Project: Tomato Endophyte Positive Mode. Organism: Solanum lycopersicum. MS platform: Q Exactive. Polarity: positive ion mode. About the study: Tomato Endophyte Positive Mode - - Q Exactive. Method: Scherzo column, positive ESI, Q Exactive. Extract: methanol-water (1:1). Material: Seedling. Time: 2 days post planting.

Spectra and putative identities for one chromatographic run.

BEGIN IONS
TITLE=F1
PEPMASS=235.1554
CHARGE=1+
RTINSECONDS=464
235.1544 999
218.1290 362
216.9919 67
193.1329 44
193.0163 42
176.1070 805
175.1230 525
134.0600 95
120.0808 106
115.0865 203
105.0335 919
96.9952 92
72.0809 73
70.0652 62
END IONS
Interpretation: Composition C12H19N4O+; not identified further. Class: Benzene and substituted derivatives. Estimated probability 1.00.
Peak assignments: 235.1544 C12H19N4O+ (precursor); 218.1290 C12H16N3O+ (loss of NH3); 193.1329 C11H17N2O+ (loss of CH2N2); 176.1070 C11H14NO+ (loss of CH5N3); 175.1230 C11H15N2+ (loss of CH4N2O); 134.0600 C8H8NO+ (loss of C4H11N3); 120.0808 C8H10N+ (loss of C4H9N3O); 115.0865 C5H11N2O+ (loss of C7H8N2); 105.0335 C7H5O+ (loss of C5H14N4); 72.0809 C4H10N+ (loss of C8H9N3O); 70.0652 C4H8N+ (loss of C8H11N3O)

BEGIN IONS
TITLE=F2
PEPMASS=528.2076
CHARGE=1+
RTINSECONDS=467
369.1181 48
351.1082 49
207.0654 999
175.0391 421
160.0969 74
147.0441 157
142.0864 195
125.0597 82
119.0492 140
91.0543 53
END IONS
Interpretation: Composition C24H34NO12+; not identified further. Estimated probability 0.94.
Peak assignments: 369.1181 C17H21O9+ (loss of C7H13NO3); 351.1082 C17H19O8+ (loss of C7H15NO4); 207.0654 C11H11O4+; 175.0391 C10H7O3+; 160.0969 C7H14NO3+; 147.0441 C9H7O2+; 142.0864 C7H12NO2+; 125.0597 C7H9O2+; 119.0492 C8H7O+; 91.0543 C7H7+

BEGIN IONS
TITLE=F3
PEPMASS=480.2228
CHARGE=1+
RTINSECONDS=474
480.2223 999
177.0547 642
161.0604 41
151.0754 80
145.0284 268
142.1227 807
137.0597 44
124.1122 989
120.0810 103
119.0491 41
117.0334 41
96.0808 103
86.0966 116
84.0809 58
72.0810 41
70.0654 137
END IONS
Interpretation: C24H34NO9+; most likely C24H33NO9 as [M+H]+. No structure assigned. Estimated probability 0.92.
Peak assignments: 480.2223 C24H34NO9+ (precursor); 177.0547 C10H9O3+; 161.0604 C10H9O2+; 151.0754 C9H11O2+; 145.0284 C9H5O2+; 142.1227 C8H16NO+; 137.0597 C8H9O2+; 124.1122 C8H14N+; 120.0810 C8H10N+; 119.0491 C8H7O+; 117.0334 C8H5O+; 96.0808 C6H10N+; 86.0966 C5H12N+; 84.0809 C5H10N+; 72.0810 C4H10N+; 70.0654 C4H8N+

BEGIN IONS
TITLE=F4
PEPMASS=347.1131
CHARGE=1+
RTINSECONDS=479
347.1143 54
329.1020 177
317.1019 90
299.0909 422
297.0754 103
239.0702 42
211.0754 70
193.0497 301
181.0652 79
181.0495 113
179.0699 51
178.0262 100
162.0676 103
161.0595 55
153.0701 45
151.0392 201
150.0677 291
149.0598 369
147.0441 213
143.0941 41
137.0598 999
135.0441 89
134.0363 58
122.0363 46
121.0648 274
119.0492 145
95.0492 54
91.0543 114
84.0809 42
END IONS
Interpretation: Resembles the [M+H-H2O]+ spectrum of methyl 4-[1,3-dihydroxy-1-(4-hydroxy-3-methoxyphenyl)propan-2-yl]oxy-3-methoxybenzoate (COC(=O)c1ccc(OC(CO)C(O)c2ccc(O)c(OC)c2)c(OC)c1, m/z 361.1282); the precursor differs by -CH2. That gives C18H19O7+. Treat the relationship as a lead only.
Peak assignments: 347.1143 C18H19O7+ (precursor); 329.1020 C18H17O6+ (loss of H2O); 317.1019 C17H17O6+ (loss of CH2O); 299.0909 C17H15O5+ (loss of CH4O2); 297.0754 C17H13O5+ (loss of CH6O2); 239.0702 C15H11O3+ (loss of C3H8O4); 211.0754 C14H11O2+ (loss of C4H8O5); 193.0497 C10H9O4+ (loss of C8H10O3); 181.0495 C9H9O4+ (loss of C9H10O3); 162.0676 C10H10O2+•; 151.0392 C8H7O3+ (loss of C10H12O4); 150.0677 C9H10O2+•; 149.0598 C9H9O2+ (loss of C9H10O5); 147.0441 C9H7O2+; 137.0598 C8H9O2+; 135.0441 C8H7O2+; 121.0648 C8H9O+; 119.0492 C8H7O+; 91.0543 C7H7+

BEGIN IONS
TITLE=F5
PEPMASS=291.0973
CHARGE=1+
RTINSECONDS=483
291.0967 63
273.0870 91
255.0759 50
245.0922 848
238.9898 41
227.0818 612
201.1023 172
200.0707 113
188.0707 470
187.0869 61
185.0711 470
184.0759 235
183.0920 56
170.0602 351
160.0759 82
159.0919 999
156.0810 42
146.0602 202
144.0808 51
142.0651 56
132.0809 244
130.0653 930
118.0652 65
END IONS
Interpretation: [M+H]+ of C14H14N2O5: Malonyltryptophan, O=C(O)CC(=O)NC(Cc1c[nH]c2ccccc12)C(=O)O, or an isomer much like it. Class: Carboxylic acids and derivatives. Estimated probability 0.94.
Peak assignments: 291.0967 C14H15N2O5+ (precursor); 273.0870 C14H13N2O4+ (loss of H2O); 255.0759 C14H11N2O3+ (loss of 2 H2O); 245.0922 C13H13N2O3+ (loss of CH2O2); 227.0818 C13H11N2O2+ (loss of CH2O2 + H2O); 201.1023 C12H13N2O+ (loss of C2H2O4); 200.0707 C12H10NO2+ (loss of C2H5NO3); 188.0707 C11H10NO2+ (loss of C3H5NO3); 187.0869 C11H11N2O+ (loss of C3H4O4); 185.0711 C11H9N2O+ (loss of C3H6O4); 184.0759 C12H10NO+ (loss of C2H5NO4); 183.0920 C12H11N2+ (loss of C2H4O5); 170.0602 C11H8NO+ (loss of C3H7NO4); 160.0759 C10H10NO+ (loss of C4H5NO4); 159.0919 C10H11N2+ (loss of C4H4O5); 156.0810 C11H10N+ (loss of C3H5NO5); 146.0602 C9H8NO+ (loss of C5H7NO4); 144.0808 C10H10N+ (loss of C4H5NO5); 142.0651 C10H8N+ (loss of C4H7NO5); 132.0809 C9H10N+ (loss of C5H5NO5); 130.0653 C9H8N+ (loss of C5H7NO5); 118.0652 C8H8N+ (loss of C6H7NO5)
Possible structures for C14H14N2O5 [M+H]+ (probability): Malonyltryptophan, O=C(O)CC(=O)NC(Cc1c[nH]c2ccccc12)C(=O)O 0.34; other 0.66

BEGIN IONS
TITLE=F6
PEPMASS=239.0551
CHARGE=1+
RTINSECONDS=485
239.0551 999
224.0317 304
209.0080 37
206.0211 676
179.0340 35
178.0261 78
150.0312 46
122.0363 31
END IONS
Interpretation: C11H11O6+; most likely C11H10O6 as [M+H]+. No structure assigned. Class: Coumarins and derivatives. Estimated probability 0.99.
Peak assignments: 239.0551 C11H11O6+ (precursor); 224.0317 C10H8O6+•; 209.0080 C9H5O6+ (loss of C2H6); 206.0211 C10H6O5+•; 179.0340 C9H7O4+ (loss of C2H4O2); 178.0261 C9H6O4+•
Possible structures for C11H10O6 [M+H]+ (probability): 5,7-dihydroxy-6,8-dimethoxychromen-2-one, COc1c(O)c(OC)c2oc(=O)ccc2c1O (in silico) 0.14; 7,8-dihydroxy-5,6-dimethoxychromen-2-one, COc1c(O)c(O)c2oc(=O)ccc2c1OC 0.06; 6,8-Dihydroxy-5,7-dimethoxycoumarin, COc1c(O)c(OC)c2ccc(=O)oc2c1O 0.05; other 0.75

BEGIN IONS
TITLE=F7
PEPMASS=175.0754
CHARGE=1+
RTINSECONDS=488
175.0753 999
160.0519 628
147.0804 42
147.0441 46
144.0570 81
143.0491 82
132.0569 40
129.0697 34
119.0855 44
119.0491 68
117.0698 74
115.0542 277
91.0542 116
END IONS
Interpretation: Composition C11H11O2+; not identified further. Estimated probability 1.00.
Peak assignments: 175.0753 C11H11O2+ (precursor); 160.0519 C10H8O2+•; 147.0804 C10H11O+ (loss of CO); 147.0441 C9H7O2+ (loss of C2H4); 144.0570 C10H8O+•; 143.0491 C10H7O+ (loss of CH4O); 129.0697 C10H9+ (loss of CH2O2); 119.0855 C9H11+ (loss of C2O2); 119.0491 C8H7O+ (loss of C3H4O); 117.0698 C9H9+ (loss of C2H2O2); 115.0542 C9H7+ (loss of C2H4O2); 91.0542 C7H7+ (loss of C4H4O2)

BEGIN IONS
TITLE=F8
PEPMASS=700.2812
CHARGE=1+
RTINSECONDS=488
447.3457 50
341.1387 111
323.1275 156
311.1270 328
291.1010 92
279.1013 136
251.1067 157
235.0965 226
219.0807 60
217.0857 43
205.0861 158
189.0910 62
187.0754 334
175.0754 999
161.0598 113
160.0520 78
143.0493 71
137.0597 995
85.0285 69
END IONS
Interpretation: C32H42O16, [M+NH4]+: Pinoresinol diglucoside or an isomer (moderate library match). COc1cc(C2OCC3C(c4ccc(OC5OC(CO)C(O)C(O)C5O)c(OC)c4)OCC23)ccc1OC1OC(CO)C(O)C(O)C1O. Belongs to Lignans, neolignans and related compounds / Lignan glycosides.
Peak assignments: 341.1387 C20H21O5+; 323.1275 C20H19O4+; 311.1270 C19H19O4+; 291.1010 C19H15O3+; 235.0965 C13H15O4+; 217.0857 C13H13O3+; 205.0861 C12H13O3+; 189.0910 C12H13O2+; 187.0754 C12H11O2+; 175.0754 C11H11O2+; 143.0493 C10H7O+; 137.0597 C8H9O2+; 85.0285 C4H5O2+

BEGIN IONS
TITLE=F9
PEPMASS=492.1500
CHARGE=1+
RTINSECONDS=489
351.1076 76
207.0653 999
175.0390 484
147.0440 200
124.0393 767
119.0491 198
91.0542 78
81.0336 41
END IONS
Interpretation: Composition C23H26NO11+; not identified further. Class: Cinnamic acids and derivatives. Estimated probability 0.98.
Peak assignments: 351.1076 C17H19O8+ (loss of C6H7NO3); 207.0653 C11H11O4+; 175.0390 C10H7O3+; 147.0440 C9H7O2+; 124.0393 C6H6NO2+; 119.0491 C8H7O+; 91.0542 C7H7+; 81.0336 C5H5O+

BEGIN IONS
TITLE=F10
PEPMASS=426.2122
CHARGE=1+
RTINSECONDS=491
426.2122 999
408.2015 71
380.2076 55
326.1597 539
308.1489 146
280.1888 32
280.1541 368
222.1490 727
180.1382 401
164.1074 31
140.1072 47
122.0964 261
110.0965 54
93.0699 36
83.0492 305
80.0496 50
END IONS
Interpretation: C21H32NO8+; most likely C21H31NO8 as [M+H]+. No structure assigned. Estimated probability 0.87.
Peak assignments: 426.2122 C21H32NO8+ (precursor); 408.2015 C21H30NO7+ (loss of H2O); 380.2076 C20H30NO6+ (loss of CH2O2); 326.1597 C16H24NO6+ (loss of C5H8O2); 308.1489 C16H22NO5+ (loss of C5H10O3); 280.1541 C15H22NO4+ (loss of C6H10O4); 222.1490 C13H20NO2+; 180.1382 C11H18NO+; 164.1074 C10H14NO+; 140.1072 C8H14NO+; 122.0964 C8H12N+; 110.0965 C7H12N+; 93.0699 C7H9+; 83.0492 C5H7O+; 80.0496 C5H6N+

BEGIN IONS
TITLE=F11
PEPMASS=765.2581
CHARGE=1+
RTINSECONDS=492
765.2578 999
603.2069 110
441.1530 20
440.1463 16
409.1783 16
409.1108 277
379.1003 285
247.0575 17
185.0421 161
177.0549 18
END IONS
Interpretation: [M+Na]+ of C34H46O18: Eleutheroside E, COc1cc(C2OCC3C(c4cc(OC)c(OC5OC(CO)C(O)C(O)C5O)c(OC)c4)OCC23)cc(OC)c1OC1OC(CO)C(O)C(O)C1O, or an isomer much like it. Estimated probability 0.98.
Peak assignments: 765.2578 C34H46NaO18+ (precursor); 441.1530 C22H26NaO8+; 409.1108 C17H22NaO10+; 379.1003 C16H20NaO9+; 247.0575 C11H12NaO5+; 185.0421 C6H10NaO5+; 177.0549 C10H9O3+
Possible structures for C34H46O18 [M+Na]+ (probability): Eleutheroside E, COc1cc(C2OCC3C(c4cc(OC)c(OC5OC(CO)C(O)C(O)C5O)c(OC)c4)OCC23)cc(OC)c1OC1OC(CO)C(O)C(O)C1O 0.14; other 0.86

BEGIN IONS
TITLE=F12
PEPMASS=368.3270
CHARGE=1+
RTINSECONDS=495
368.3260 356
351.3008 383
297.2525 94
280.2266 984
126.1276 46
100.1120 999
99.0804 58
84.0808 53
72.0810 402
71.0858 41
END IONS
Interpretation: Composition C21H42N3O2+; not identified further. Estimated probability 0.96.
Peak assignments: 368.3260 C21H42N3O2+ (precursor); 351.3008 C21H39N2O2+ (loss of NH3); 297.2525 C17H33N2O2+ (loss of C4H9N); 280.2266 C17H30NO2+ (loss of C4H12N2); 126.1276 C8H16N+; 100.1120 C6H14N+; 99.0804 C6H11O+; 84.0808 C5H10N+; 72.0810 C4H10N+; 71.0858 C5H11+

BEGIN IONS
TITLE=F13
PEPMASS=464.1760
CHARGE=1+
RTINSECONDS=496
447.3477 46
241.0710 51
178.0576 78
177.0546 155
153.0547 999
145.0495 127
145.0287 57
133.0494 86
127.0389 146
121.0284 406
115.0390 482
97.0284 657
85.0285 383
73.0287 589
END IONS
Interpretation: Neutral formula C19H26O12 ([M+NH4]+); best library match Gaultherin, SMILES C1(O)C(O)C(COC2OCC(O)C(O)C2O)OC(Oc2ccccc2C(=O)OC)C1O. No standard was run, so an isomer is possible. Belongs to Organooxygen compounds.
Peak assignments: 241.0710 C11H13O6+; 153.0547 C8H9O3+; 145.0495 C6H9O4+; 133.0494 C5H9O4+; 127.0389 C6H7O3+; 121.0284 C7H5O2+; 115.0390 C5H7O3+; 97.0284 C5H5O2+; 85.0285 C4H5O2+; 73.0287 C3H5O2+

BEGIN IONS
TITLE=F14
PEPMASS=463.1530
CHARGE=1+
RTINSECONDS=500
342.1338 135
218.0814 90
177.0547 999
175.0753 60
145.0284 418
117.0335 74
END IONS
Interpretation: C22H27N2O7S+; most likely C22H26N2O7S as [M+H]+. No structure assigned. Class: Carboxylic acids and derivatives. Estimated probability 0.93.
Peak assignments: 342.1338 C19H20NO5+ (loss of C3H7NO2S); 218.0814 C12H12NO3+; 177.0547 C10H9O3+; 175.0753 C11H11O2+; 145.0284 C9H5O2+; 117.0335 C8H5O+
Possible structures for C22H26N2O7S [M+H]+ (probability): COc1cc(C=CC(=O)NCC(SCC(N)C(=O)O)c2ccc(O)c(OC)c2)ccc1O (in silico) 0.14; other 0.86

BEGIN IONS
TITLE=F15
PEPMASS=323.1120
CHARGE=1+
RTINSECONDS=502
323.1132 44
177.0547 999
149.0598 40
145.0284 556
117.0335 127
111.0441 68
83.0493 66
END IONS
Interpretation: Composition C16H19O7+; not identified further. Class: Cinnamic acids and derivatives. Estimated probability 1.00.
Peak assignments: 323.1132 C16H19O7+ (precursor); 177.0547 C10H9O3+ (loss of C6H10O4); 149.0598 C9H9O2+ (loss of C7H10O5); 145.0284 C9H5O2+ (loss of C7H14O5); 117.0335 C8H5O+; 111.0441 C6H7O2+; 83.0493 C5H7O+

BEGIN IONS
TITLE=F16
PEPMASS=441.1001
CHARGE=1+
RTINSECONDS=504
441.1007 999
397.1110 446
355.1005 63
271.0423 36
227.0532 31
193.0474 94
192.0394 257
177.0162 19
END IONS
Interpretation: C17H22NaO12+; most likely C17H22O12 as [M+Na]+. No structure assigned. Class: Organooxygen compounds. Estimated probability 0.99.
Peak assignments: 441.1007 C17H22NaO12+ (precursor); 397.1110 C16H22NaO10+ (loss of CO2); 355.1005 C14H20NaO9+ (loss of C3H2O3); 271.0423 C9H12NaO8+ (loss of C8H10O4); 227.0532 C8H12NaO6+; 193.0474 C8H10NaO4+; 192.0394 C8H9NaO4+•; 177.0162 C7H6NaO4+
Possible structures for C17H22O12 [M+Na]+ (probability): COc1cc(O)cc(OC)c1OC1OC(COC(=O)CC(=O)O)C(O)C(O)C1O (in silico) 0.13; COc1cc(OC2OC(COC(=O)CC(=O)O)C(O)C(O)C2O)cc(OC)c1O (in silico) 0.11; other 0.76

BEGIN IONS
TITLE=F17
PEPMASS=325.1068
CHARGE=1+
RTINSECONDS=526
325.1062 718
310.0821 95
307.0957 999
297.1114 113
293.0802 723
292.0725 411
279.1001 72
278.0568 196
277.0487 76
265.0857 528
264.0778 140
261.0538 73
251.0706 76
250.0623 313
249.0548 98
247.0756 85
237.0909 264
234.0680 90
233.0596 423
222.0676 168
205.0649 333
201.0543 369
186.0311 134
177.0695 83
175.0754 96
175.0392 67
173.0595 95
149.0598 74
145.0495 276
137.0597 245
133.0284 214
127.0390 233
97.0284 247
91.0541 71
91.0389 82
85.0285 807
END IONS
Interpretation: Composition C19H17O5+; not identified further. Estimated probability 0.99.
Peak assignments: 325.1062 C19H17O5+ (precursor); 307.0957 C19H15O4+ (loss of H2O); 297.1114 C18H17O4+ (loss of CO); 293.0802 C18H13O4+ (loss of CH4O); 292.0725 C18H12O4+•; 278.0568 C17H10O4+•; 277.0487 C17H9O4+ (loss of C2H8O); 265.0857 C17H13O3+ (loss of C2H4O2); 264.0778 C17H12O3+•; 261.0538 C17H9O3+ (loss of C2H8O2); 251.0706 C16H11O3+ (loss of C3H6O2); 250.0623 C16H10O3+•; 249.0548 C16H9O3+ (loss of C3H8O2); 247.0756 C17H11O2+ (loss of C2H6O3); 237.0909 C16H13O2+ (loss of C3H4O3); 233.0596 C16H9O2+ (loss of C3H8O3); 222.0676 C15H10O2+•; 205.0649 C15H9O+ (loss of C4H8O4); 201.0543 C12H9O3+ (loss of C7H8O2); 186.0311 C11H6O3+•; 177.0695 C14H9+ (loss of C5H8O5); 175.0754 C11H11O2+ (loss of C8H6O3); 175.0392 C10H7O3+ (loss of C9H10O2); 173.0595 C11H9O2+ (loss of C8H8O3); 149.0598 C9H9O2+ (loss of C10H8O3); 145.0495 C6H9O4+ (loss of C13H8O); 137.0597 C8H9O2+ (loss of C11H8O3); 133.0284 C8H5O2+ (loss of C11H12O3); 127.0390 C6H7O3+ (loss of C13H10O2); 97.0284 C5H5O2+; 91.0541 C7H7+; 91.0389 C3H7O3+; 85.0285 C4H5O2+

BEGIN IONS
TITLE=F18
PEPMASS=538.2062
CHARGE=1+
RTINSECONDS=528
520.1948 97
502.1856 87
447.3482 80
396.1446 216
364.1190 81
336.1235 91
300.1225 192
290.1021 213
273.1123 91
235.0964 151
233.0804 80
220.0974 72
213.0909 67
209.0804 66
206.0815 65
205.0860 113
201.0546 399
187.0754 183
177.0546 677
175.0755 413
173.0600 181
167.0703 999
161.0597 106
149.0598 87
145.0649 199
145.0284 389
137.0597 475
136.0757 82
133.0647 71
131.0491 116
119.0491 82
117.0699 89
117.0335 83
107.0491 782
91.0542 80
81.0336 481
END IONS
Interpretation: C29H32NO9+; most likely C29H31NO9 as [M+H]+. No structure assigned. Estimated probability 0.92.
Peak assignments: 520.1948 C29H30NO8+ (loss of H2O); 502.1856 C29H28NO7+ (loss of 2 H2O); 396.1446 C22H22NO6+ (loss of C7H10O3); 364.1190 C21H18NO5+ (loss of C8H14O4); 336.1235 C20H18NO4+; 300.1225 C17H18NO4+; 290.1021 C15H16NO5+; 273.1123 C16H17O4+; 235.0964 C13H15O4+; 233.0804 C13H13O4+; 220.0974 C12H14NO3+; 213.0909 C14H13O2+; 209.0804 C11H13O4+; 206.0815 C11H12NO3+; 205.0860 C12H13O3+; 201.0546 C12H9O3+; 187.0754 C12H11O2+; 177.0546 C10H9O3+; 175.0755 C11H11O2+; 173.0600 C11H9O2+; 167.0703 C9H11O3+; 161.0597 C10H9O2+; 149.0598 C9H9O2+; 145.0649 C10H9O+; 145.0284 C9H5O2+; 137.0597 C8H9O2+; 136.0757 C8H10NO+; 133.0647 C9H9O+; 131.0491 C9H7O+; 119.0491 C8H7O+; 117.0699 C9H9+; 117.0335 C8H5O+; 107.0491 C7H7O+; 91.0542 C7H7+; 81.0336 C5H5O+
